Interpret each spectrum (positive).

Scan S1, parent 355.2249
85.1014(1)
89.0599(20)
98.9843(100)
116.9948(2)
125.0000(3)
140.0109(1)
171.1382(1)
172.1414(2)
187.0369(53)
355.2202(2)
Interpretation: Likely formula C16H35O6P ([M+H]+, ion C16H36O6P+). Observed at 553 s.
Candidates for C16H35O6P [M+H]+, with the chance of each: 2-(2-dodecoxyethoxy)ethyl dihydrogen phosphate, CCCCCCCCCCCCOCCOCCOP(=O)(O)O 27% | not listed 73%
Peak formulas, by exact mass: m/z 89.0599 C4H9O2+ | m/z 98.9843 H4O4P+ | m/z 187.0369 C4H12O6P+

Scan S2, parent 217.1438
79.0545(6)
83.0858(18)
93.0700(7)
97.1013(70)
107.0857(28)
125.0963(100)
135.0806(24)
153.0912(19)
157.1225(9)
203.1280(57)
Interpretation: Likely formula C11H20O4 ([M+H]+, ion C11H21O4+). Observed at 556 s.
Candidates for C11H20O4 [M+H]+, with the chance of each: Dimethyl azelate, COC(=O)CCCCCCCC(=O)OC 58% | 10-Methoxy-10-oxodecanoic acid, COC(=O)CCCCCCCCC(=O)O 4% | not listed 38%
Peak formulas, by exact mass: m/z 79.0545 C6H7+ | m/z 83.0858 C6H11+ | m/z 93.0700 C7H9+ | m/z 97.1013 C7H13+ | m/z 107.0857 C8H11+ | m/z 125.0963 C8H13O+ (C3H8O3 lost) | m/z 135.0806 C9H11O+ (C2H10O3 lost) | m/z 153.0912 C9H13O2+ (C2H8O2 lost) | m/z 157.1225 C9H17O2+ (C2H4O2 lost) | m/z 203.1280 C10H19O4+ (CH2 lost)

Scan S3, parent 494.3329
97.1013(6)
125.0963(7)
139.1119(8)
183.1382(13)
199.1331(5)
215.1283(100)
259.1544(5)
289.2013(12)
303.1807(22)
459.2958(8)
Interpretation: Likely formula C24H44O9 ([M+NH4]+, ion C24H48NO9+). Observed at 556 s.
Peak formulas, by exact mass: m/z 97.1013 C7H13+ | m/z 125.0963 C8H13O+ | m/z 139.1119 C9H15O+ | m/z 183.1382 C11H19O2+ | m/z 199.1331 C11H19O3+ | m/z 215.1283 C11H19O4+ | m/z 259.1544 C13H23O5+ | m/z 289.2013 C15H29O5+ | m/z 303.1807 C15H27O6+ | m/z 459.2958 C24H43O8+ (H2O + NH3 lost)

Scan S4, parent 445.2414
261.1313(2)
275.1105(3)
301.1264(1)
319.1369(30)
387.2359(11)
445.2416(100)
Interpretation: Likely formula C20H38O9 ([M+Na]+, ion C20H38NaO9+). Likely class: Carboxylic acids and derivatives. Observed at 558 s.
Candidates for C20H38O9 [M+Na]+, with the chance of each: CCCCCCCC(=O)OCCOCCOCCOCCOCCOCC(=O)O 45% | CCCCC(CC)C(=O)OCCOCCOCCOCCOCCOCC(=O)O 26% | not listed 29%
Peak formulas, by exact mass: m/z 261.1313 C10H22NaO6+ | m/z 275.1105 C10H20NaO7+ | m/z 319.1369 C12H24NaO8+ | m/z 387.2359 C18H36NaO7+ (C2H2O2 lost) | m/z 445.2416 C20H38NaO9+ precursor

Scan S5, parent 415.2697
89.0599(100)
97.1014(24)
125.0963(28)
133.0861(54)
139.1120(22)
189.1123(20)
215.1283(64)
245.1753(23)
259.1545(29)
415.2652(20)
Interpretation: Best ion formula, uncertain: C22H39O7+. Observed at 560 s.
Peak formulas, by exact mass: m/z 89.0599 C4H9O2+ | m/z 97.1014 C7H13+ | m/z 125.0963 C8H13O+ | m/z 139.1120 C9H15O+ | m/z 189.1123 C9H17O4+ | m/z 215.1283 C11H19O4+ | m/z 245.1753 C13H25O4+ | m/z 259.1545 C13H23O5+ | m/z 415.2652 C22H39O7+ precursor

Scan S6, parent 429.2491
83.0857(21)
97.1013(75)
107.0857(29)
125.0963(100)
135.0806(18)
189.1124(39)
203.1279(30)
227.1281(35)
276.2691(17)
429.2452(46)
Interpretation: Ion formula C22H37O8+; adduct and structure open. Observed at 561 s.
Peak formulas, by exact mass: m/z 83.0857 C6H11+ | m/z 97.1013 C7H13+ | m/z 107.0857 C8H11+ | m/z 125.0963 C8H13O+ | m/z 135.0806 C9H11O+ | m/z 189.1124 C9H17O4+ | m/z 203.1279 C10H19O4+ | m/z 227.1281 C12H19O4+ | m/z 429.2452 C22H37O8+ precursor

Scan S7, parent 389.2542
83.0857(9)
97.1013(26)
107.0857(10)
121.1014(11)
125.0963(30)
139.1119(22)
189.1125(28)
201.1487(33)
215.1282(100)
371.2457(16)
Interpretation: Likely formula C20H36O7 ([M+H]+, ion C20H37O7+). Observed at 563 s.
Peak formulas, by exact mass: m/z 83.0857 C6H11+ | m/z 97.1013 C7H13+ | m/z 107.0857 C8H11+ | m/z 121.1014 C9H13+ | m/z 125.0963 C8H13O+ | m/z 139.1119 C9H15O+ | m/z 189.1125 C9H17O4+ | m/z 201.1487 C11H21O3+ | m/z 215.1282 C11H19O4+

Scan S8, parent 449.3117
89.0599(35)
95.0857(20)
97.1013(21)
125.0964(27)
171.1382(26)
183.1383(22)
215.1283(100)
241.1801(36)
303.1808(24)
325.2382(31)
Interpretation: Level 4: C23H44O8 | [M+H]+. Observed at 564 s.
Peak formulas, by exact mass: m/z 89.0599 C4H9O2+ | m/z 95.0857 C7H11+ | m/z 97.1013 C7H13+ | m/z 125.0964 C8H13O+ | m/z 171.1382 C10H19O2+ | m/z 183.1383 C11H19O2+ | m/z 215.1283 C11H19O4+ | m/z 241.1801 C14H25O3+ | m/z 303.1808 C15H27O6+

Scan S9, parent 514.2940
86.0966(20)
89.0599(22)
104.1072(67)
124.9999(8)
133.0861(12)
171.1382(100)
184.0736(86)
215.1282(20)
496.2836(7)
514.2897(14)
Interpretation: LPC 18:5, C26H44NO7P, [M+H]+; lysophosphatidylcholine by its class-specific fragments. Observed at 565 s.
Peak formulas, by exact mass: m/z 86.0966 C5H12N+ | m/z 104.1072 C5H14NO+ | m/z 124.9999 C2H6O4P+ | m/z 171.1382 C10H19O2+ | m/z 184.0736 C5H15NO4P+ | m/z 215.1282 C11H19O4+ | m/z 496.2836 C26H43NO6P+ (H2O lost) | m/z 514.2897 C26H45NO7P+ precursor

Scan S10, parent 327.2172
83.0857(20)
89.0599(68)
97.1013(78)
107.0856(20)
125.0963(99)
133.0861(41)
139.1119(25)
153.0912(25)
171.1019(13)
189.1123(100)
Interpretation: Best ion formula, uncertain: C18H31O5+. Observed at 565 s.
Peak formulas, by exact mass: m/z 83.0857 C6H11+ | m/z 97.1013 C7H13+ | m/z 107.0856 C8H11+ | m/z 125.0963 C8H13O+ | m/z 139.1119 C9H15O+ | m/z 153.0912 C9H13O2+ | m/z 171.1019 C9H15O3+ | m/z 189.1123 C9H17O4+

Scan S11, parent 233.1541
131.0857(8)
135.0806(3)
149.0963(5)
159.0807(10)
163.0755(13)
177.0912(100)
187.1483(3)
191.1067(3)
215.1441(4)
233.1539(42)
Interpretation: Ion formula C15H21O2+; adduct and structure open. Observed at 565 s.
Peak formulas, by exact mass: m/z 131.0857 C10H11+ | m/z 149.0963 C10H13O+ (C5H8O lost) | m/z 159.0807 C11H11O+ (C4H10O lost) | m/z 163.0755 C10H11O2+ (C5H10 lost) | m/z 177.0912 C11H13O2+ (C4H8 lost) | m/z 215.1441 C15H19O+ (H2O lost) | m/z 233.1539 C15H21O2+ precursor

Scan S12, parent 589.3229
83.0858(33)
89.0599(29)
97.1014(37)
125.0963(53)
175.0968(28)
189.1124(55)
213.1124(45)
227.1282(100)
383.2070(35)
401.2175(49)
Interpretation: Ion formula C29H49O12+; adduct and structure open. Observed at 567 s.
Peak formulas, by exact mass: m/z 83.0858 C6H11+ | m/z 89.0599 C4H9O2+ | m/z 97.1014 C7H13+ | m/z 125.0963 C8H13O+ | m/z 175.0968 C8H15O4+ | m/z 189.1124 C9H17O4+ | m/z 213.1124 C11H17O4+ | m/z 227.1282 C12H19O4+ | m/z 383.2070 C20H31O7+ | m/z 401.2175 C20H33O8+

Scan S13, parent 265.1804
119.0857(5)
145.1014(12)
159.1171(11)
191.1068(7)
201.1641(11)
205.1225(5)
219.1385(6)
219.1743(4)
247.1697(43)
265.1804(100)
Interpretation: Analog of parthenolide (C=C1C(=O)OC2C1CCC(C)=CCCC1(C)OC21); mass difference +16.0313, +CH4. Likely C16H24O3, observed as [M+H]+. The scaffold is a hypothesis. Observed at 570 s.
Peak formulas, by exact mass: m/z 119.0857 C9H11+ | m/z 145.1014 C11H13+ | m/z 159.1171 C12H15+ | m/z 191.1068 C12H15O2+ (C4H10O lost) | m/z 201.1641 C15H21+ (CH2O2 + H2O lost) | m/z 205.1225 C13H17O2+ (C3H8O lost) | m/z 219.1385 C14H19O2+ (C2H6O lost) | m/z 219.1743 C15H23O+ (CH2O2 lost) | m/z 247.1697 C16H23O2+ (H2O lost) | m/z 265.1804 C16H25O3+ precursor

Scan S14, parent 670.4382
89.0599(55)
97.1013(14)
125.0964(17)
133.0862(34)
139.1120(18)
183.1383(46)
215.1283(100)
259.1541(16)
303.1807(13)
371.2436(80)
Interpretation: Likely formula C32H60O13 ([M+NH4]+, ion C32H64NO13+). Observed at 571 s.
Peak formulas, by exact mass: m/z 89.0599 C4H9O2+ | m/z 97.1013 C7H13+ | m/z 125.0964 C8H13O+ | m/z 139.1120 C9H15O+ | m/z 183.1383 C11H19O2+ | m/z 215.1283 C11H19O4+ | m/z 259.1541 C13H23O5+ | m/z 303.1807 C15H27O6+

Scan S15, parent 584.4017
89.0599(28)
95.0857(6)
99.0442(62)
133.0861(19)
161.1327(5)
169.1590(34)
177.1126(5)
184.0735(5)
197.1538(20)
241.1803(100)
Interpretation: Likely formula C28H54O11 ([M+NH4]+, ion C28H58NO11+). Observed at 573 s.
Peak formulas, by exact mass: m/z 89.0599 C4H9O2+ | m/z 95.0857 C7H11+ | m/z 99.0442 C5H7O2+ | m/z 161.1327 C12H17+ | m/z 169.1590 C11H21O+ | m/z 197.1538 C12H21O2+ | m/z 241.1803 C14H25O3+

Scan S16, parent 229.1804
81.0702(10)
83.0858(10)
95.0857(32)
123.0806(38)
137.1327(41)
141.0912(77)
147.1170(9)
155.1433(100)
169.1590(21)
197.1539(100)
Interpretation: Likely formula C13H24O3 ([M+H]+, ion C13H25O3+). Observed at 574 s.
Peak formulas, by exact mass: m/z 81.0702 C6H9+ | m/z 83.0858 C6H11+ | m/z 95.0857 C7H11+ | m/z 123.0806 C8H11O+ | m/z 137.1327 C10H17+ (C3H8O3 lost) | m/z 141.0912 C8H13O2+ (C5H12O lost) | m/z 147.1170 C11H15+ (C2H10O3 lost) | m/z 155.1433 C10H19O+ (C3H6O2 lost) | m/z 169.1590 C11H21O+ (C2H4O2 lost) | m/z 197.1539 C12H21O2+ (CH4O lost)

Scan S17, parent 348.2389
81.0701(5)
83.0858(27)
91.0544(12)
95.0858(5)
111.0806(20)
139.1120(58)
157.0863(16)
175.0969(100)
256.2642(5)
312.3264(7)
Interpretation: Likely formula C17H30O6 ([M+NH4]+, ion C17H34NO6+). Observed at 576 s.
Peak formulas, by exact mass: m/z 81.0701 C6H9+ | m/z 83.0858 C6H11+ | m/z 91.0544 C7H7+ | m/z 95.0858 C7H11+ | m/z 111.0806 C7H11O+ | m/z 139.1120 C9H15O+ | m/z 157.0863 C8H13O3+ | m/z 175.0969 C8H15O4+

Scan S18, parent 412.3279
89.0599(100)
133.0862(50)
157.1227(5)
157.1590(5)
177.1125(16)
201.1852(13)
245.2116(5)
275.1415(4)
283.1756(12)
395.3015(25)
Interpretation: Likely formula C20H42O7 ([M+NH4]+, ion C20H46NO7+). Likely class: Organooxygen compounds. Observed at 576 s.
Candidates for C20H42O7 [M+NH4]+, with the chance of each: CCCCCCCCOCCOCCOCCOCCOCCOCCO 38% | CCCCC(CC)COCCOCCOCCOCCOCCOCCO 4% | not listed 58%
Peak formulas, by exact mass: m/z 89.0599 C4H9O2+ | m/z 157.1227 C9H17O2+ | m/z 157.1590 C10H21O+ | m/z 201.1852 C12H25O2+ | m/z 283.1756 C12H27O7+ | m/z 395.3015 C20H43O7+ (NH3 lost)

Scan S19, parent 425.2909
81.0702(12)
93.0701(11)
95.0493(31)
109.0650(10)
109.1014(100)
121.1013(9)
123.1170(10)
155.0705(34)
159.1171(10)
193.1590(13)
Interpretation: Ion formula C24H41O6+; adduct and structure open. Observed at 576 s.
Peak formulas, by exact mass: m/z 81.0702 C6H9+ | m/z 93.0701 C7H9+ | m/z 95.0493 C6H7O+ | m/z 109.0650 C7H9O+ | m/z 109.1014 C8H13+ | m/z 121.1013 C9H13+ | m/z 123.1170 C9H15+ | m/z 155.0705 C8H11O3+ | m/z 159.1171 C12H15+ | m/z 193.1590 C13H21O+

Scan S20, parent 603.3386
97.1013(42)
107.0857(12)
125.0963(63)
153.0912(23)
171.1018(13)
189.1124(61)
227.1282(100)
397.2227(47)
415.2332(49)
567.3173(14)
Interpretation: Ion formula C30H51O12+; adduct and structure open. Observed at 577 s.
Peak formulas, by exact mass: m/z 97.1013 C7H13+ | m/z 107.0857 C8H11+ | m/z 125.0963 C8H13O+ | m/z 153.0912 C9H13O2+ | m/z 171.1018 C9H15O3+ | m/z 189.1124 C9H17O4+ | m/z 227.1282 C12H19O4+ | m/z 397.2227 C21H33O7+ | m/z 415.2332 C21H35O8+ | m/z 567.3173 C30H47O10+ (2 H2O lost)

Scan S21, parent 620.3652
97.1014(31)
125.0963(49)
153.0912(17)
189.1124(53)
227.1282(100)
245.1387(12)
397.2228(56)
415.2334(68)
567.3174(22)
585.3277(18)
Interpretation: Best ion formula, uncertain: C30H54NO12+. Observed at 578 s.
Peak formulas, by exact mass: m/z 97.1014 C7H13+ | m/z 125.0963 C8H13O+ | m/z 153.0912 C9H13O2+ | m/z 189.1124 C9H17O4+ | m/z 227.1282 C12H19O4+ | m/z 245.1387 C12H21O5+ | m/z 397.2228 C21H33O7+ | m/z 415.2334 C21H35O8+ | m/z 567.3174 C30H47O10+ (2 H2O + NH3 lost) | m/z 585.3277 C30H49O11+ (H2O + NH3 lost)

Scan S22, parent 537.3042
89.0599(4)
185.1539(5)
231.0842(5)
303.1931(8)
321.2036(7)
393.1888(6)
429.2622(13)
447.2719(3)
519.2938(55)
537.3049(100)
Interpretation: Likely formula C27H46O9 ([M+Na]+, ion C27H46NaO9+). Observed at 579 s.
Peak formulas, by exact mass: m/z 89.0599 C4H9O2+ | m/z 185.1539 C11H21O2+ | m/z 231.0842 C8H16NaO6+ | m/z 303.1931 C17H28NaO3+ | m/z 321.2036 C17H30NaO4+ | m/z 393.1888 C19H30NaO7+ | m/z 429.2622 C24H38NaO5+ | m/z 447.2719 C24H40NaO6+ (C3H6O3 lost) | m/z 519.2938 C27H44NaO8+ (H2O lost) | m/z 537.3049 C27H46NaO9+ precursor

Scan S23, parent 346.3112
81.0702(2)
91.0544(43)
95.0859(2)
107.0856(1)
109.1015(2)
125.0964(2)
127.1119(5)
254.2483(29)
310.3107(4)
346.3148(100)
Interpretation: No confident match or formula. Observed at 580 s.

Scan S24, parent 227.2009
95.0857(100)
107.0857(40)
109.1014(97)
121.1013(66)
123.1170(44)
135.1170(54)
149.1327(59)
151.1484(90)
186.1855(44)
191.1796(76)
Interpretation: Ion formula C14H27O2+; adduct and structure open. Observed at 584 s.
Peak formulas, by exact mass: m/z 95.0857 C7H11+ | m/z 107.0857 C8H11+ | m/z 109.1014 C8H13+ | m/z 121.1013 C9H13+ | m/z 123.1170 C9H15+ | m/z 149.1327 C11H17+ (C3H10O2 lost) | m/z 151.1484 C11H19+ (C3H8O2 lost) | m/z 191.1796 C14H23+ (2 H2O lost)

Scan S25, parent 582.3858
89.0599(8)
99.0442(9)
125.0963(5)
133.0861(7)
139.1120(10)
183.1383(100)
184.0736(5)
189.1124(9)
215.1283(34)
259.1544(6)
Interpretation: Likely formula C28H52O11 ([M+NH4]+, ion C28H56NO11+). Observed at 589 s.
Peak formulas, by exact mass: m/z 89.0599 C4H9O2+ | m/z 99.0442 C5H7O2+ | m/z 125.0963 C8H13O+ | m/z 139.1120 C9H15O+ | m/z 183.1383 C11H19O2+ | m/z 189.1124 C9H17O4+ | m/z 215.1283 C11H19O4+ | m/z 259.1544 C13H23O5+

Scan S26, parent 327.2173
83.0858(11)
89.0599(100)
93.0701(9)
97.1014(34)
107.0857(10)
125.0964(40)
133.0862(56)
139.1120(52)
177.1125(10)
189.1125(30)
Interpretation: Best ion formula, uncertain: C18H31O5+. Observed at 589 s.
Peak formulas, by exact mass: m/z 83.0858 C6H11+ | m/z 93.0701 C7H9+ | m/z 97.1014 C7H13+ | m/z 107.0857 C8H11+ | m/z 125.0964 C8H13O+ | m/z 139.1120 C9H15O+ | m/z 189.1125 C9H17O4+

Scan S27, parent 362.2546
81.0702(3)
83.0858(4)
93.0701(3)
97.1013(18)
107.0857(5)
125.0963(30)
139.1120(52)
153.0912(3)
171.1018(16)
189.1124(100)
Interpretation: Likely formula C18H32O6 ([M+NH4]+, ion C18H36NO6+). Likely class: Fatty Acyls. Observed at 590 s.
Candidates for C18H32O6 [M+NH4]+, with the chance of each: O=C(O)CCCCCCCCOC(=O)CCCCCCCC(=O)O (in silico) 10% | not listed 90%
Peak formulas, by exact mass: m/z 83.0858 C6H11+ | m/z 97.1013 C7H13+ | m/z 107.0857 C8H11+ | m/z 125.0963 C8H13O+ | m/z 139.1120 C9H15O+ | m/z 171.1018 C9H15O3+ | m/z 189.1124 C9H17O4+

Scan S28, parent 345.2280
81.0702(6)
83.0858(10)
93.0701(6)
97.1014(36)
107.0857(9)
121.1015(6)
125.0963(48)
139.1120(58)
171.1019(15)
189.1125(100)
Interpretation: Likely formula C18H32O6 ([M+H]+, ion C18H33O6+). Observed at 590 s.
Peak formulas, by exact mass: m/z 81.0702 C6H9+ | m/z 83.0858 C6H11+ | m/z 93.0701 C7H9+ | m/z 97.1014 C7H13+ | m/z 107.0857 C8H11+ | m/z 121.1015 C9H13+ | m/z 125.0963 C8H13O+ | m/z 139.1120 C9H15O+ | m/z 171.1019 C9H15O3+ | m/z 189.1125 C9H17O4+

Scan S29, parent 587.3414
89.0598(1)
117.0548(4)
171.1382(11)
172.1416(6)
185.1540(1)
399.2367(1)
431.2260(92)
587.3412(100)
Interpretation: Likely formula C28H52O11 ([M+Na]+, ion C28H52NaO11+). Another ion of the same compound would help confirm this. Observed at 591 s.
Peak formulas, by exact mass: m/z 117.0548 C5H9O3+ | m/z 171.1382 C10H19O2+ | m/z 431.2260 C19H36NaO9+ | m/z 587.3412 C28H52NaO11+ precursor

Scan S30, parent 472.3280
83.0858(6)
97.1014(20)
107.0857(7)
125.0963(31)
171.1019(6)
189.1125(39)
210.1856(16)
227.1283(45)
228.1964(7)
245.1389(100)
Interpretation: Best ion formula, uncertain: C25H46NO7+. Observed at 592 s.
Peak formulas, by exact mass: m/z 83.0858 C6H11+ | m/z 97.1014 C7H13+ | m/z 107.0857 C8H11+ | m/z 125.0963 C8H13O+ | m/z 171.1019 C9H15O3+ | m/z 189.1125 C9H17O4+ | m/z 210.1856 C13H24NO+ | m/z 227.1283 C12H19O4+ | m/z 228.1964 C13H26NO2+ | m/z 245.1389 C12H21O5+

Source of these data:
Source given for the study: environmental samples
MS platform: Q Exactive
Study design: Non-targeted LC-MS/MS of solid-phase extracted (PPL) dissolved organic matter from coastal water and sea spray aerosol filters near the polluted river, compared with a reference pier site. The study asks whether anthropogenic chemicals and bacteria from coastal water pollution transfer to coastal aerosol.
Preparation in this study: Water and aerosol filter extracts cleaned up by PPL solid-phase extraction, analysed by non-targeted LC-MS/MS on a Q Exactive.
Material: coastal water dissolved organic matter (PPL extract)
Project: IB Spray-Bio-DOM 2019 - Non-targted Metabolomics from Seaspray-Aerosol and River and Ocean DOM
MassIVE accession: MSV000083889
